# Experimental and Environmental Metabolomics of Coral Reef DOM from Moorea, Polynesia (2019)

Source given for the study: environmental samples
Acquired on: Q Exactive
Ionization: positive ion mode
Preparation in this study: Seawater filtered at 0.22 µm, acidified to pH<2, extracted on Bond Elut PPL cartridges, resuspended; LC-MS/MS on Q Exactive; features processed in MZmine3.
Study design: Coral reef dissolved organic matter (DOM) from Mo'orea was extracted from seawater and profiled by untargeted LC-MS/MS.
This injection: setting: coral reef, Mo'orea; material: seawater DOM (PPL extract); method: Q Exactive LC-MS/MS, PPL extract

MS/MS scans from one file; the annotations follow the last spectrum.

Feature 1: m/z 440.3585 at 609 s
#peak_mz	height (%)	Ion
81.0701	7.2	C6H9+
85.0650	7.6	C5H9O+
89.0598	12.2	C4H9O2+
93.0700	17.7	C7H9+
95.0492	12.3	C6H7O+
95.0856	13.4	C7H11+
97.1013	7.4	C7H13+
101.0961	7.2	C6H13O+
107.0856	15.3	C8H11+
109.0650	7.6	C7H9O+
109.1012	12.9	C8H13+
111.0805	7.3	C7H11O+
115.1119	41.3	C7H15O+
117.0911	37.7	C6H13O2+
119.0493	24.1	C8H7O+
121.1014	6.7
123.1169	7.6	C9H15+
133.0862	9.0	C6H13O3+
140.1071	21.7
149.0964	7.3	C10H13O+
153.0913	17.2	C9H13O2+
154.1228	29.7	C9H16NO+
158.1177	13.7	C8H16NO2+
163.0756	13.7	C10H11O2+
172.1334	14.3	C9H18NO2+
173.1538	100.0	C10H21O2+
175.1332	8.0	C9H19O3+
423.3318	11.9	C22H47O7+ (NH3 lost)
Feature 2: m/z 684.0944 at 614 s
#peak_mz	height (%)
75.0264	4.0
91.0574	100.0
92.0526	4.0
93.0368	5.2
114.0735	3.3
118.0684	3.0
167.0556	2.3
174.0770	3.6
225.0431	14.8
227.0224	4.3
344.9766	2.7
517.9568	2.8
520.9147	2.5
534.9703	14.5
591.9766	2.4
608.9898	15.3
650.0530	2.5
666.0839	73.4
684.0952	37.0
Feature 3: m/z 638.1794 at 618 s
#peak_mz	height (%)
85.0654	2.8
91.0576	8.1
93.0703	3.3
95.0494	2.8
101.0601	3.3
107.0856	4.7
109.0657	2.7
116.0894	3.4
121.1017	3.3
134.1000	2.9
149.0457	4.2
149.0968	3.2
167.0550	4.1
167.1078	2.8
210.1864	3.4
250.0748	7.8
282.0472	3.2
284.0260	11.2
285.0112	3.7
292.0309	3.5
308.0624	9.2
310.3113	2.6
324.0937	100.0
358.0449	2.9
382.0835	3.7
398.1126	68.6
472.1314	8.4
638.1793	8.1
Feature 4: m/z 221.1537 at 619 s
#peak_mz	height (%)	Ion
81.0701	29.5	C6H9+
93.0700	23.7	C7H9+
95.0492	60.0	C6H7O+
95.0856	36.5	C7H11+
97.0649	13.0	C6H9O+
105.0700	31.8	C8H9+
107.0857	28.1	C8H11+
109.0651	17.0	C7H9O+
109.1013	18.3	C8H13+
119.0857	40.0	C9H11+
121.1015	23.0
123.0805	27.6	C8H11O+ (C6H10O lost)
129.0700	16.7
133.1013	34.5	C10H13+ (C4H8O2 lost)
135.1170	13.4	C10H15+ (C4H6O2 lost)
143.0856	13.1	C11H11+ (C3H10O2 lost)
145.1015	18.1	C11H13+ (C3H8O2 lost)
147.0805	32.6	C10H11O+ (C4H10O lost)
147.1172	14.8	C11H15+ (C3H6O2 lost)
159.1171	18.5	C12H15+ (C2H6O2 lost)
161.0964	31.2	C11H13O+ (C3H8O lost)
161.1326	59.0	C12H17+ (C2H4O2 lost)
163.1118	16.2	C11H15O+ (C3H6O lost)
175.1126	13.1	C12H15O+ (C2H6O lost)
175.1484	28.3	C13H19+ (CH2O2 lost)
185.1328	21.1	C14H17+ (2 H2O lost)
203.1434	46.2	C14H19O+ (H2O lost)
221.1540	100.0	C14H21O2+ (precursor)
Feature 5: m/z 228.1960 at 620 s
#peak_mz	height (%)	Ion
79.0545	5.7	C6H7+
81.0701	41.9	C6H9+
83.0857	36.8	C6H11+
85.0650	6.5	C5H9O+
91.0543	6.7	C7H7+
93.0700	14.8	C7H9+
95.0856	100.0	C7H11+
97.0648	9.7	C6H9O+
97.1013	28.1	C7H13+
105.0700	9.0	C8H9+
107.0857	8.7	C8H11+
109.1013	62.2	C8H13+
111.0805	9.9	C7H11O+
116.1071	15.5	C6H14NO+
119.0856	19.8	C9H11+
121.1013	7.3
123.1168	7.4	C9H15+
133.1013	24.5	C10H13+ (C3H13NO2 lost)
135.1169	7.0	C10H15+ (C3H11NO2 lost)
137.0962	7.9
147.1169	14.1	C11H15+ (C2H11NO2 lost)
149.1325	7.7	C11H17+ (C2H9NO2 lost)
151.1482	9.7	C11H19+ (C2H7NO2 lost)
175.1482	72.2	C13H19+ (2 H2O + NH3 lost)
193.1588	28.4	C13H21O+ (H2O + NH3 lost)
210.1854	32.1	C13H24NO+ (H2O lost)
211.1697	10.4	C13H23O2+ (NH3 lost)
228.1961	20.8	C13H26NO2+ (precursor)
Feature 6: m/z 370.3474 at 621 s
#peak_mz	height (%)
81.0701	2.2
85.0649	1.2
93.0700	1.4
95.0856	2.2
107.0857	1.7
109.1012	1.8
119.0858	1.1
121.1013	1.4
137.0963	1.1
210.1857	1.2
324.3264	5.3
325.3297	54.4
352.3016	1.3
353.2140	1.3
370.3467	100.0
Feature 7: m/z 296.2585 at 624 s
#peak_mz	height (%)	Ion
79.0545	22.9	C6H7+
81.0701	81.3	C6H9+
83.0857	32.9	C6H11+
93.0700	39.0	C7H9+
95.0856	78.2	C7H11+
97.1012	15.6	C7H13+
107.0856	42.3	C8H11+
109.1013	43.5	C8H13+
121.1012	74.1
123.1173	25.4	C9H15+
125.0962	12.5	C8H13O+
131.0857	14.8	C10H11+
133.1014	12.7	C10H13+
135.1168	55.1	C10H15+
137.1326	18.6	C10H17+
141.1275	25.7	C9H17O+
147.1170	15.9	C11H15+
149.0964	12.6	C10H13O+
149.1326	16.4	C11H17+
153.1275	51.0	C10H17O+
161.1327	16.9	C12H17+
163.1482	13.4	C12H19+
183.1382	15.0	C11H19O2+
233.2266	53.1	C17H29+ (CH5NO2 lost)
243.2108	31.7	C18H27+ (2 H2O + NH3 lost)
251.2372	13.2	C17H31O+ (CH3NO lost)
261.2215	52.1	C18H29O+ (H2O + NH3 lost)
279.2320	100.0	C18H31O2+ (NH3 lost)
Feature 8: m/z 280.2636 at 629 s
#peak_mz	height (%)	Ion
79.0545	7.5	C6H7+
81.0701	40.7	C6H9+
83.0857	18.0	C6H11+
91.0543	19.9	C7H7+
93.0700	15.0	C7H9+
95.0856	54.1	C7H11+
97.1012	15.2	C7H13+
100.0756	7.1	C5H10NO+
107.0856	11.2	C8H11+
109.1012	100.0	C8H13+
111.0807	6.7	C7H11O+
114.0914	7.9	C6H12NO+
119.0856	34.9	C9H11+
121.1013	11.9
123.1168	14.9	C9H15+
133.1012	16.3	C10H13+
135.1169	9.4	C10H15+
137.0961	78.3	C9H13O+
147.1169	12.3	C11H15+
149.1326	8.4	C11H17+
155.1067	18.1
161.1326	9.8
169.1224	10.5
175.1482	7.9
245.2265	30.9	C18H29+ (H2O + NH3 lost)
263.1646	9.0
263.2372	29.2	C18H31O+ (NH3 lost)
280.2626	21.4	C18H34NO+ (precursor)
Feature 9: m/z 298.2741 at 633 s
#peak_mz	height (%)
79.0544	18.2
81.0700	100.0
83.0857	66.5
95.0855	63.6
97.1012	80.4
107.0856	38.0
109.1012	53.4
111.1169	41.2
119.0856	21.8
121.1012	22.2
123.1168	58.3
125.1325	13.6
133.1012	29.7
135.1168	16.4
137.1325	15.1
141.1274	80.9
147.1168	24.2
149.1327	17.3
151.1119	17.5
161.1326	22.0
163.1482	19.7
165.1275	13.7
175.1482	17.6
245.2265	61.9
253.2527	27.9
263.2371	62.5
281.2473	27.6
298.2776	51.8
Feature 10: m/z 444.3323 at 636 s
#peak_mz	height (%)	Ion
81.0701	25.3	C6H9+
85.0649	21.5	C5H9O+
89.0598	81.7
93.0699	47.6	C7H9+
95.0856	31.5	C7H11+
107.0856	48.4	C8H11+
109.0649	21.4	C7H9O+
109.1013	25.9	C8H13+
112.0757	39.1	C6H10NO+
121.0648	85.7	C8H9O+
121.1012	31.2
123.1168	20.3	C9H15+
133.0860	58.0
135.1169	32.4	C10H15+
149.0600	20.7	C9H9O2+
149.0962	31.2	C10H13O+
153.0912	30.1	C9H13O2+
163.0754	34.5	C10H11O2+
165.0912	56.1	C10H13O2+
167.1069	31.3	C10H15O2+
209.1169	23.3	C12H17O3+
217.1222	24.1	C14H17O2+
237.1851	47.2	C15H25O2+
255.1958	20.4	C15H27O3+
277.2166	22.7
284.2224	27.1	C16H30NO3+
315.1804	100.0	C16H27O6+
427.3055	25.4	C24H43O6+ (NH3 lost)
Feature 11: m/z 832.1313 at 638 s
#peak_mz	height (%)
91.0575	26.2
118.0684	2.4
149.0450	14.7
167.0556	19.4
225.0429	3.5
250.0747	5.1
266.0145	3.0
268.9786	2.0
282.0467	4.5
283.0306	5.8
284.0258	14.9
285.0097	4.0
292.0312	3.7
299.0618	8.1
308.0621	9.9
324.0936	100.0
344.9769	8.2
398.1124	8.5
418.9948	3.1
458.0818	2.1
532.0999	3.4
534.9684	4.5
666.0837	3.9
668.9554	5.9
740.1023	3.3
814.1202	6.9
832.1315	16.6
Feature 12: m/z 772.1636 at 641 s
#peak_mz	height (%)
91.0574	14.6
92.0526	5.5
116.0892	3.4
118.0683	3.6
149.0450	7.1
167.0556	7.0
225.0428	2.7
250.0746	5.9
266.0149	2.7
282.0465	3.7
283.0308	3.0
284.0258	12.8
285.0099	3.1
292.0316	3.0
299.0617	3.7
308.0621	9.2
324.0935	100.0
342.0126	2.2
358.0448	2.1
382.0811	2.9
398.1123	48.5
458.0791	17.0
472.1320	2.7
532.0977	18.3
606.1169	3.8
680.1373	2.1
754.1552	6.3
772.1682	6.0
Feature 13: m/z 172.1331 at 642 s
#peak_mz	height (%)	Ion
81.0700	4.6	C6H9+ (C3H9NO2 lost)
83.0858	2.4
91.0543	7.5	C7H7+ (C2H11NO2 lost)
93.0699	6.6	C7H9+ (C2H9NO2 lost)
95.0856	12.2	C7H11+ (C2H7NO2 lost)
100.1121	3.8
101.1154	4.6
109.1013	76.5	C8H13+ (CH5NO2 lost)
111.0805	3.8
111.1169	3.6
119.0856	12.1	C9H11+ (2 H2O + NH3 lost)
126.1278	2.7
136.1121	7.1	C9H14N+ (2 H2O lost)
137.0961	13.6	C9H13O+ (H2O + NH3 lost)
154.1227	100.0	C9H16NO+ (H2O lost)
155.1066	7.7	C9H15O2+ (NH3 lost)
172.1333	34.0	C9H18NO2+ (precursor)
Feature 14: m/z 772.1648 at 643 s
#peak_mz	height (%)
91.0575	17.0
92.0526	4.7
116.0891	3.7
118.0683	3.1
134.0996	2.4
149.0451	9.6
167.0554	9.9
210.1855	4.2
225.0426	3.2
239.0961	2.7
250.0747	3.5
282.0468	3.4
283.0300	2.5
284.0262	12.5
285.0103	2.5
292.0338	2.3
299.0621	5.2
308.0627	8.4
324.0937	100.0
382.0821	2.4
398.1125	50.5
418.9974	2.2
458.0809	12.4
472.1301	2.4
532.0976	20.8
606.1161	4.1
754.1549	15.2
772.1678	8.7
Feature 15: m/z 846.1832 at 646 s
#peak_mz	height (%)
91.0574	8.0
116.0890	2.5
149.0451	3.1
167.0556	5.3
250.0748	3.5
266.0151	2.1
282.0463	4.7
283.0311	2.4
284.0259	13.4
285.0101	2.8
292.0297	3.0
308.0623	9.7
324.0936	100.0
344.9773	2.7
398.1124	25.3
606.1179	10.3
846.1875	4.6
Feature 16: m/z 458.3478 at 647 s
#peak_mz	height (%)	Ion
85.1013	25.0	C6H13+
87.0442	4.7	C4H7O2+
89.0598	93.7
91.0542	4.2	C7H7+
93.0699	12.2	C7H9+
95.0491	3.6
107.0856	3.5
109.1012	2.5
119.0856	3.0
121.0648	91.6	C8H9O+
121.1011	5.6
133.0860	72.3
135.0804	3.4
147.0805	12.6	C10H11O+
149.0962	5.6	C10H13O+
154.1227	9.6	C9H16NO+
163.1120	3.1
165.0911	59.7	C10H13O2+
177.1124	10.6
209.1173	23.9	C12H17O3+
227.1277	6.7	C12H19O4+
247.2057	21.4	C17H27O+
248.1644	3.2
249.0137	4.7
271.1540	4.7	C14H23O5+
291.2320	22.0
315.1805	100.0	C16H27O6+
441.3213	21.4	C25H45O6+ (NH3 lost)
Feature 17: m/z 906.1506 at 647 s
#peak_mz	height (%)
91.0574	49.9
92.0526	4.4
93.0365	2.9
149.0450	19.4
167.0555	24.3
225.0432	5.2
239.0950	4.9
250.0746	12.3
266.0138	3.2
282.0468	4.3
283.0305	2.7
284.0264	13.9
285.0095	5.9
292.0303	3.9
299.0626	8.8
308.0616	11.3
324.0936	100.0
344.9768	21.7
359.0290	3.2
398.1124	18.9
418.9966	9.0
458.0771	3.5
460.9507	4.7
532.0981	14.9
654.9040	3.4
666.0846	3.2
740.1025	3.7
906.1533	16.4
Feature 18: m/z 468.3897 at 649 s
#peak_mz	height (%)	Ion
83.0857	6.5	C6H11+
85.1013	46.8	C6H13+
87.0442	7.2	C4H7O2+
87.0806	2.3
89.0598	100.0
97.1013	2.6
99.1169	4.4	C7H15+
103.0753	2.4
107.0704	2.2
107.0855	2.2
117.0910	4.1	C6H13O2+
131.1067	12.9	C7H15O2+
133.0860	8.4
141.1638	4.7	C10H21+
147.1016	2.8
154.1227	9.5	C9H16NO+
172.1332	4.5	C9H18NO2+
175.1331	2.1
177.1123	6.0
185.1900	3.8
229.2164	21.0	C14H29O2+
273.2426	7.6
283.1752	2.0
287.2584	3.1
451.3633	6.9	C24H51O7+ (NH3 lost)
Feature 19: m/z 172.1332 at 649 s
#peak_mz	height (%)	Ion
81.0701	5.5	C6H9+ (C3H9NO2 lost)
83.0857	4.5	C6H11+ (C3H7NO2 lost)
85.0649	2.2
91.0543	3.1
93.0700	3.1
95.0856	7.2	C7H11+ (C2H7NO2 lost)
109.1013	100.0	C8H13+ (CH5NO2 lost)
111.0805	4.1	C7H11O+ (C2H7NO lost)
119.0856	8.3	C9H11+ (2 H2O + NH3 lost)
137.0962	6.6	C9H13O+ (H2O + NH3 lost)
154.1228	3.2
155.1067	18.7	C9H15O2+ (NH3 lost)
172.1331	3.6	C9H18NO2+ (precursor)
Feature 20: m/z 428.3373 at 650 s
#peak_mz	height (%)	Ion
81.0701	2.7
85.0650	2.3
85.1013	10.6	C6H13+
93.0699	3.4
95.0855	3.0
107.0856	2.4
109.1012	2.3
117.0547	3.5
137.1326	2.8
155.1431	2.3
182.1539	2.7
200.1644	2.5
229.1800	100.0	C13H25O3+
Feature 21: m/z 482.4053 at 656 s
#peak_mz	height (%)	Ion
83.0857	3.8
85.0650	3.6
85.1013	28.1	C6H13+
87.0443	3.1
89.0598	100.0
95.0857	2.9
97.1013	4.0
99.1170	2.3
107.0856	4.3	C8H11+
109.1013	2.3
111.1169	4.4	C8H15+
117.0910	3.0
133.0860	70.5
149.0960	2.4
151.1117	2.2
153.0909	3.0
154.1226	3.6
167.1068	2.6
177.1123	19.0
182.1541	3.0
195.1226	4.1	C8H19O5+
223.0639	2.6
227.0410	2.2
239.1476	3.3
271.2631	2.6
283.1753	28.2	C12H27O7+
301.0594	4.4
465.3791	25.4	C25H53O7+ (NH3 lost)
Feature 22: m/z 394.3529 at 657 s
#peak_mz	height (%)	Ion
81.0701	2.4
83.0858	3.0
85.0650	5.6	C5H9O+
85.1013	43.4	C6H13+
87.0443	2.6
89.0598	100.0
95.0493	2.6
95.0856	2.0
97.1014	2.6
99.1169	2.3
107.0703	6.1	C4H11O3+
111.1168	2.4
113.0597	2.3
133.0860	51.3
151.0966	8.3	C6H15O4+
177.1123	10.7
195.1228	88.0	C8H19O5+
249.1851	3.0
281.2104	2.4
377.3265	62.3	C21H45O5+ (NH3 lost)
394.3506	11.5	C21H48NO5+ (precursor)

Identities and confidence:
1 (440.3585): The ion is C22H50NO7+. Confidence 0.97.
2 (684.0944): Unassigned.
3 (638.1794): No annotation.
4 (221.1537): The ion is C14H21O2+.
5 (228.1960): The ion is C13H26NO2+.
6 (370.3474): Unknown.
7 (296.2585): The ion is C18H34NO2+.
8 (280.2636): The ion is C18H34NO+. Confidence 1.00.
9 (298.2741): Not annotated.
10 (444.3323): Best ion formula, uncertain: C24H46NO6+.
11 (832.1313): No annotation.
12 (772.1636): No annotation.
13 (172.1331): The ion is C9H18NO2+. Confidence 1.00.
14 (772.1648): No confident match or formula.
15 (846.1832): No annotation.
16 (458.3478): The ion is C25H48NO6+. Class: Benzene and substituted derivatives. Confidence 1.00.
17 (906.1506): No annotation.
18 (468.3897): Likely formula C24H50O7 ([M+NH4]+, ion C24H54NO7+). Class: Organooxygen compounds.
19 (172.1332): Likely formula C9H14O2 ([M+NH4]+, ion C9H18NO2+).
20 (428.3373): Best ion formula, uncertain: C24H46NO5+.
21 (482.4053): Likely formula C25H52O7 ([M+NH4]+, ion C25H56NO7+). Confidence 0.97.
Structure candidates for C25H52O7 [M+NH4]+, most likely first: CCCCCCCCCCCCCOCCOCCOCCOCCOCCOCCO, p=30%; CC(C)CCCCCCCCCCOCCOCCOCCOCCOCCOCCO, p=9%; none of these, p=61%
22 (394.3529): Likely formula C21H44O5 ([M+NH4]+, ion C21H48NO5+).
Structure candidates for C21H44O5 [M+NH4]+, most likely first: 2-[2-[2-(2-tridecoxyethoxy)ethoxy]ethoxy]ethanol, CCCCCCCCCCCCCOCCOCCOCCOCCO, p=13%; 2-[2-[2-(2-tridecan-7-yloxyethoxy)ethoxy]ethoxy]ethanol, CCCCCCC(CCCCCC)OCCOCCOCCOCCO, p=6%; CCCCCCCCCCCC(C)OCCOCCOCCOCCO (in silico), p=4%; none of these, p=77%
